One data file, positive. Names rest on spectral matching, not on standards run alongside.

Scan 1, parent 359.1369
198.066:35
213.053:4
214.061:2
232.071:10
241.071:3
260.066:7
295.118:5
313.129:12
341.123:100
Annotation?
C17H19N4O5+; most likely C17H18N4O5 as [M+H]+. No structure assigned. Eluted at 1979 s.
Annotated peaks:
  198.066: C11H8N3O+
  232.071: C11H10N3O3+
  260.066: C12H10N3O4+ (C5H9NO lost)
  295.118: C16H15N4O2+ (CH2O2 + H2O lost)
  313.129: C16H17N4O3+ (CH2O2 lost)
  341.123: C17H17N4O4+ (H2O lost)

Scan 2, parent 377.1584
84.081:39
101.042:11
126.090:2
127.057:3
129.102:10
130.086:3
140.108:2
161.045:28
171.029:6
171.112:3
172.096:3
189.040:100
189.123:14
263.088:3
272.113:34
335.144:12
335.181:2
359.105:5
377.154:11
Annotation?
C16H29N2O4S2+; most likely C16H28N2O4S2 as [M+H]+. No structure assigned. Eluted at 1981 s.
Annotated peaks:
  84.081: C5H10N+
  101.042: C5H9S+
  129.102: C6H13N2O+
  161.045: C7H13S2+
  171.029: C8H11S2+
  189.040: C8H13OS2+
  189.123: C8H17N2O3+
  272.113: C13H22NOS2+
  335.144: C14H27N2O3S2+ (C2H2O lost)
  377.154: C16H29N2O4S2+ (precursor)
Chance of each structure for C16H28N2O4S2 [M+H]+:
  0.22 CC(=O)NC(CCCCNC(=O)CCCCC1CCSS1)C(=O)O (in silico)
  0.78 something else

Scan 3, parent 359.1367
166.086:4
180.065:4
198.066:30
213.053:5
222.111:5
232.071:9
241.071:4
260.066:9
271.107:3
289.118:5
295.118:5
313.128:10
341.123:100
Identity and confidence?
C17H19N4O5+; most likely C17H18N4O5 as [M+H]+. No structure assigned. Eluted at 1950 s.
Annotated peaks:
  166.086: C9H12NO2+
  198.066: C11H8N3O+
  222.111: C12H16NO3+
  232.071: C11H10N3O3+
  260.066: C12H10N3O4+ (C5H9NO lost)
  289.118: C15H17N2O4+ (C2H2N2O lost)
  295.118: C16H15N4O2+ (CH2O2 + H2O lost)
  313.128: C16H17N4O3+ (CH2O2 lost)
  341.123: C17H17N4O4+ (H2O lost)

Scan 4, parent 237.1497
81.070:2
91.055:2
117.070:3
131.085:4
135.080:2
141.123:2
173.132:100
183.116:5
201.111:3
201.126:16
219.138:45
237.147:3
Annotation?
Composition C14H21O3+; not identified further. Eluted at 2014 s.
Annotated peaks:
  131.085: C10H11+
  173.132: C13H17+ (CH2O2 + H2O lost)
  183.116: C14H15+ (3 H2O lost)
  201.126: C14H17O+ (2 H2O lost)
  219.138: C14H19O2+ (H2O lost)
  237.147: C14H21O3+ (precursor)

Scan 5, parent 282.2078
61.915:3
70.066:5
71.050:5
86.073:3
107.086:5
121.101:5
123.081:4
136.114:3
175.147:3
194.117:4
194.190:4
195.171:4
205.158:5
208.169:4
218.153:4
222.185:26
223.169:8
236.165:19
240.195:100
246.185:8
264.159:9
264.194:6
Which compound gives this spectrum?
Composition C16H28NO3+; not identified further. Eluted at 2009 s.
Annotated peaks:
  70.066: C4H8N+
  71.050: C4H7O+
  107.086: C8H11+
  121.101: C9H13+
  123.081: C8H11O+
  194.190: C13H24N+ (C3H4O3 lost)
  205.158: C14H21O+ (C2H7NO2 lost)
  208.169: C13H22NO+ (C3H6O2 lost)
  218.153: C14H20NO+ (C2H8O2 lost)
  222.185: C14H24NO+ (C2H4O2 lost)
  223.169: C14H23O2+ (C2H5NO lost)
  236.165: C14H22NO2+ (C2H6O lost)
  240.195: C14H26NO2+ (C2H2O lost)
  246.185: C16H24NO+ (2 H2O lost)
  264.194: C16H26NO2+ (H2O lost)

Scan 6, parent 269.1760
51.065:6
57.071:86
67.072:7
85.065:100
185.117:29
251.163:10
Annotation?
C15H25O4+; most likely C15H24O4 as [M+H]+. No structure assigned. Eluted at 1989 s.
Annotated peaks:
  57.071: C4H9+
  85.065: C5H9O+
  185.117: C10H17O3+ (C5H8O lost)
  251.163: C15H23O3+ (H2O lost)

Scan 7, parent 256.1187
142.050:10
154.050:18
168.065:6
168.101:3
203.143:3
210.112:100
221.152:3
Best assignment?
C12H18NO5+; most likely C12H17NO5 as [M+H]+. No structure assigned. Likely class: Carboxylic acids and derivatives. Eluted at 2125 s.
Annotated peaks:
  142.050: C6H8NO3+
  154.050: C7H8NO3+
  168.065: C8H10NO3+ (C4H8O2 lost)
  210.112: C11H16NO3+ (CH2O2 lost)

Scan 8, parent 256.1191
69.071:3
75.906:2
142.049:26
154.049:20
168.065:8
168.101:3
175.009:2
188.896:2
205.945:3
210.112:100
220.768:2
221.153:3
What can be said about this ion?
C12H18NO5+; most likely C12H17NO5 as [M+H]+. No structure assigned. Likely class: Carboxylic acids and derivatives. Eluted at 2098 s.
Annotated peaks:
  142.049: C6H8NO3+
  154.049: C7H8NO3+
  168.065: C8H10NO3+ (C4H8O2 lost)
  210.112: C11H16NO3+ (CH2O2 lost)

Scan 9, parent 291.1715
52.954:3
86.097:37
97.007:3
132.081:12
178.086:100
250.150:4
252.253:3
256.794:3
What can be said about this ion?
C16H23N2O3+; most likely C16H22N2O3 as [M+H]+. No structure assigned. Eluted at 2061 s.
Annotated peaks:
  86.097: C5H12N+
  132.081: C9H10N+
  178.086: C10H12NO2+
Chance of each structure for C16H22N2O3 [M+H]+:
  0.17 CCC(C)C(N)C(=O)N1Cc2ccccc2CC1C(=O)O
  0.12 CC(C)CC(N)C(=O)N1Cc2ccccc2CC1C(=O)O
  0.71 something else

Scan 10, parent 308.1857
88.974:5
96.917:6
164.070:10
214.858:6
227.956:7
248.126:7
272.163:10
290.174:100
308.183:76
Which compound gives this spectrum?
C17H26NO4+; most likely C17H25NO4 as [M+H]+. No structure assigned. Eluted at 2020 s.
Annotated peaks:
  164.070: C9H10NO2+
  248.126: C14H18NO3+ (C3H8O lost)
  272.163: C17H22NO2+ (2 H2O lost)
  290.174: C17H24NO3+ (H2O lost)
  308.183: C17H26NO4+ (precursor)

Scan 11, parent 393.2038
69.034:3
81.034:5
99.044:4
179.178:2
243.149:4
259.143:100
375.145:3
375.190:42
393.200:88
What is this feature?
C20H29N2O6+; most likely C20H28N2O6 as [M+H]+. No structure assigned. Likely class: Diazanaphthalenes. Eluted at 2076 s.
Annotated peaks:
  81.034: C5H5O+
  243.149: C15H19N2O+
  259.143: C15H19N2O2+
  375.190: C20H27N2O5+ (H2O lost)
  393.200: C20H29N2O6+ (precursor)
Chance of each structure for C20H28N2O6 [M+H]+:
  0.49 Hunanamycin A, Cc1cc2c3c(c1C)C(C)(C)CCn3c(=O)c(=O)n2CC(O)C(O)C(O)CO
  0.17 Cc1cc2nc(OCC(O)C(O)C(O)CO)c(=O)n3c2c(c1C)C(C)(C)CC3
  0.34 something else

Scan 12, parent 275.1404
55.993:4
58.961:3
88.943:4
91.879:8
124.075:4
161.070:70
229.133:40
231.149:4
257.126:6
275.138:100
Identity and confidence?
C15H19N2O3+; most likely C15H18N2O3 as [M+H]+. No structure assigned. Eluted at 1980 s.
Annotated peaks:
  124.075: C7H10NO+
  161.070: C9H9N2O+
  229.133: C14H17N2O+ (CH2O2 lost)
  231.149: C14H19N2O+ (CO2 lost)
  275.138: C15H19N2O3+ (precursor)

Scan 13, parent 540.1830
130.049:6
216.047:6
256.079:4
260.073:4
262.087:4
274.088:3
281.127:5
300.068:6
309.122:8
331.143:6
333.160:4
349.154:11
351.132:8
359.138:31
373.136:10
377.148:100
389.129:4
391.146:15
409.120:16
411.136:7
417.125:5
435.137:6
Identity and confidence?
C27H30N3O7S+; most likely C27H29N3O7S as [M+H]+. No structure assigned. Eluted at 2053 s.
Annotated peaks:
  130.049: C5H8NO3+
  216.047: C12H10NOS+
  260.073: C14H14NO2S+
  281.127: C17H17N2O2+
  309.122: C18H17N2O3+
  331.143: C21H19N2O2+
  349.154: C21H21N2O3+
  351.132: C20H19N2O4+
  359.138: C22H19N2O3+
  377.148: C22H21N2O4+
  411.136: C22H23N2O4S+
  417.125: C24H21N2O3S+

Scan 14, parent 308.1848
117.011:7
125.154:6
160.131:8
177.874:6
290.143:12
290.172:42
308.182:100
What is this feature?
Composition C15H27NNaO4+; not identified further. This ion alone may not settle the call. Eluted at 2056 s.
Annotated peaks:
  290.172: C15H25NNaO3+ (H2O lost)
  308.182: C15H27NNaO4+ (precursor)

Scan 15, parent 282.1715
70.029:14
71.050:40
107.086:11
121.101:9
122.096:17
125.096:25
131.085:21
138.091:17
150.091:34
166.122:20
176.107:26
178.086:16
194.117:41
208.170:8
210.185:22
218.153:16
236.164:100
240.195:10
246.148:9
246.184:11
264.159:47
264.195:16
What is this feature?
C15H24NO4+; most likely C15H23NO4 as [M+H]+. No structure assigned. Eluted at 2075 s.
Annotated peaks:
  70.029: C3H4NO+
  71.050: C4H7O+
  107.086: C8H11+
  121.101: C9H13+
  122.096: C8H12N+
  125.096: C8H13O+
  131.085: C10H11+
  138.091: C8H12NO+
  150.091: C9H12NO+
  166.122: C10H16NO+
  176.107: C11H14NO+
  178.086: C10H12NO2+
  194.117: C11H16NO2+ (C4H8O2 lost)
  208.170: C13H22NO+ (C2H2O3 lost)
  210.185: C13H24NO+ (C2O3 lost)
  218.153: C14H20NO+ (CH2O2 + H2O lost)
  236.164: C14H22NO2+ (CH2O2 lost)
  246.148: C15H20NO2+ (2 H2O lost)
  264.159: C15H22NO3+ (H2O lost)

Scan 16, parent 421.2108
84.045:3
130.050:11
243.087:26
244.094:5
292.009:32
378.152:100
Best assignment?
Not annotated. Eluted at 1965 s.

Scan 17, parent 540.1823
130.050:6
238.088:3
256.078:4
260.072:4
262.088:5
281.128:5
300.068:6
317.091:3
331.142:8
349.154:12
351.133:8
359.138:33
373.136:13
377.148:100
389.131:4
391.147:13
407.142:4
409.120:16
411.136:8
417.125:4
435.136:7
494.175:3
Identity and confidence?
C27H30N3O7S+; most likely C27H29N3O7S as [M+H]+. No structure assigned. Eluted at 2116 s.
Annotated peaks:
  130.050: C5H8NO3+
  256.078: C15H14NOS+
  281.128: C17H17N2O2+
  331.142: C21H19N2O2+
  349.154: C21H21N2O3+
  351.133: C20H19N2O4+
  359.138: C22H19N2O3+
  377.148: C22H21N2O4+
  411.136: C22H23N2O4S+
  417.125: C24H21N2O3S+

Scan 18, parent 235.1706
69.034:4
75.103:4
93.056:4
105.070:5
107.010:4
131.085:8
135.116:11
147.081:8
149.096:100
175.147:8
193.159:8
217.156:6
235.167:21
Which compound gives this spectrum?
Composition C15H23O2+; not identified further. Eluted at 1956 s.
Annotated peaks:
  69.034: C4H5O+
  105.070: C8H9+
  131.085: C10H11+
  135.116: C10H15+
  147.081: C10H11O+ (C5H12O lost)
  149.096: C10H13O+ (C5H10O lost)
  175.147: C13H19+ (C2H4O2 lost)
  193.159: C13H21O+ (C2H2O lost)
  235.167: C15H23O2+ (precursor)

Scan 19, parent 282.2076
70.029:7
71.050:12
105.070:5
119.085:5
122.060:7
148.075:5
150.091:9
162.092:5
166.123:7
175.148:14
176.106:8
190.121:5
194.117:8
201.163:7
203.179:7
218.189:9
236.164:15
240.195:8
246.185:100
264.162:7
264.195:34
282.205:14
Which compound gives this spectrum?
C16H28NO3+; most likely C16H27NO3 as [M+H]+. No structure assigned. Eluted at 2052 s.
Annotated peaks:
  70.029: C3H4NO+
  71.050: C4H7O+
  105.070: C8H9+
  119.085: C9H11+
  122.060: C7H8NO+
  148.075: C9H10NO+
  150.091: C9H12NO+
  166.123: C10H16NO+
  175.148: C13H19+
  194.117: C11H16NO2+ (C5H12O lost)
  201.163: C15H21+ (CH7NO3 lost)
  203.179: C15H23+ (CH5NO3 lost)
  218.189: C15H24N+ (CH2O2 + H2O lost)
  236.164: C14H22NO2+ (C2H6O lost)
  240.195: C14H26NO2+ (C2H2O lost)
  246.185: C16H24NO+ (2 H2O lost)
  264.195: C16H26NO2+ (H2O lost)
  282.205: C16H28NO3+ (precursor)

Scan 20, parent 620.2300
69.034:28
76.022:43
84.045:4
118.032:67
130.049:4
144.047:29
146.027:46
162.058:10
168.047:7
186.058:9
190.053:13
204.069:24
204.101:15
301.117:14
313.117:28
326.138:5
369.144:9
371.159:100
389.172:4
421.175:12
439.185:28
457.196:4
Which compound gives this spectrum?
Not annotated. Eluted at 2154 s.

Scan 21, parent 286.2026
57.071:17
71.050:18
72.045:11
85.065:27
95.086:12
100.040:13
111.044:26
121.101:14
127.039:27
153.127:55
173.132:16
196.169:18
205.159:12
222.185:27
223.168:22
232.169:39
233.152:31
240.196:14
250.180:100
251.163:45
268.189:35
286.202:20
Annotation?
Composition C15H28NO4+; not identified further. Eluted at 2085 s.
Annotated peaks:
  57.071: C4H9+
  71.050: C4H7O+
  72.045: C3H6NO+
  85.065: C5H9O+
  95.086: C7H11+
  100.040: C4H6NO2+
  111.044: C6H7O2+
  121.101: C9H13+
  127.039: C6H7O3+
  153.127: C10H17O+
  173.132: C13H17+
  196.169: C12H22NO+ (C3H6O3 lost)
  205.159: C14H21O+ (CH7NO3 lost)
  222.185: C14H24NO+ (CH2O2 + H2O lost)
  223.168: C14H23O2+ (CH5NO2 lost)
  232.169: C15H22NO+ (3 H2O lost)
  233.152: C15H21O2+ (2 H2O + NH3 lost)
  240.196: C14H26NO2+ (CH2O2 lost)
  250.180: C15H24NO2+ (2 H2O lost)
  251.163: C15H23O3+ (H2O + NH3 lost)
  268.189: C15H26NO3+ (H2O lost)
  286.202: C15H28NO4+ (precursor)

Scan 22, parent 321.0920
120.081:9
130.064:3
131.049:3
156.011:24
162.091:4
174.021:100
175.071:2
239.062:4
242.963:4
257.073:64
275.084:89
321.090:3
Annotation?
C15H17N2O4S+; most likely C15H16N2O4S as [M+H]+. No structure assigned. Likely class: Carboxylic acids and derivatives. Eluted at 1937 s.
Annotated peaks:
  120.081: C8H10N+
  156.011: C6H6NO2S+
  174.021: C6H8NO3S+
  257.073: C14H13N2OS+ (CH2O2 + H2O lost)
  275.084: C14H15N2O2S+ (CH2O2 lost)
  321.090: C15H17N2O4S+ (precursor)
Chance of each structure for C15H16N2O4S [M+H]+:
  0.19 CC(O)c1nc(C(=O)NC(Cc2ccccc2)C(=O)O)cs1 (in silico)
  0.81 something else

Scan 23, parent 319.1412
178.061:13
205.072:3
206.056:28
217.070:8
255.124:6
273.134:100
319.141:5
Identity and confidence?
C15H19N4O4+; most likely C15H18N4O4 as [M+H]+. No structure assigned. Likely class: Carboxylic acids and derivatives. Eluted at 2147 s.
Annotated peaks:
  178.061: C8H8N3O2+
  206.056: C9H8N3O3+
  217.070: C10H9N4O2+
  255.124: C14H15N4O+ (CH2O2 + H2O lost)
  273.134: C14H17N4O2+ (CH2O2 lost)
  319.141: C15H19N4O4+ (precursor)
Chance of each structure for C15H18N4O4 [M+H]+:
  0.15 CCC(C)C(NC(=O)c1ccc2nc(C)[nH]c(=O)c2n1)C(=O)O (in silico)
  0.85 something else

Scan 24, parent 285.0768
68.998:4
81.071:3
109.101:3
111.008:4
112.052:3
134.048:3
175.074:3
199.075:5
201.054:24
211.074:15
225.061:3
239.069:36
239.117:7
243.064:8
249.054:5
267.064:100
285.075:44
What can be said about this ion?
Putatively 2-(4,5-dihydroxy-2-methylnaphthalen-1-yl)-6-hydroxypyran-4-one (C16H12O5, [M+H]+): c12c(O)cccc1c(-c1cc(=O)cc(O)o1)c(C)cc2O Ambiguous: Dehydromutactin (Cc1cc(O)c2c(O)cccc2c1-c1cc(O)cc(=O)o1) fits too. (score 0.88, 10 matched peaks). Eluted at 2162 s.
Annotated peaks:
  68.998: C3HO2+
  111.008: C5H3O3+
  199.075: C13H11O2+ (C3H2O3 lost)
  201.054: C12H9O3+ (C4H4O2 lost)
  211.074: C14H11O2+ (C2H2O3 lost)
  239.069: C15H11O3+ (CH2O2 lost)
  243.064: C14H11O4+ (C2H2O lost)
  249.054: C16H9O3+ (2 H2O lost)
  267.064: C16H11O4+ (H2O lost)
  285.075: C16H13O5+ (precursor)

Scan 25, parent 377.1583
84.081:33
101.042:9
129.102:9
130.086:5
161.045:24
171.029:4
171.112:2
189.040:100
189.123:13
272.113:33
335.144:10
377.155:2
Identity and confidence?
C16H29N2O4S2+; most likely C16H28N2O4S2 as [M+H]+. No structure assigned. Eluted at 2023 s.
Annotated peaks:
  84.081: C5H10N+
  101.042: C5H9S+
  129.102: C6H13N2O+
  130.086: C6H12NO2+
  161.045: C7H13S2+
  171.029: C8H11S2+
  189.040: C8H13OS2+
  189.123: C8H17N2O3+
  272.113: C13H22NOS2+
  335.144: C14H27N2O3S2+ (C2H2O lost)
  377.155: C16H29N2O4S2+ (precursor)
Chance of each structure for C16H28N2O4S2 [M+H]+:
  0.22 CC(=O)NC(CCCCNC(=O)CCCCC1CCSS1)C(=O)O (in silico)
  0.78 something else

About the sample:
Organism: Streptomyces coelicolor
Mass spectrometer: Diones UltiMate 3000
Preparation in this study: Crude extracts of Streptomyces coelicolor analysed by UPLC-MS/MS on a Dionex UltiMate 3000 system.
Study: Streptomyces data August 2019
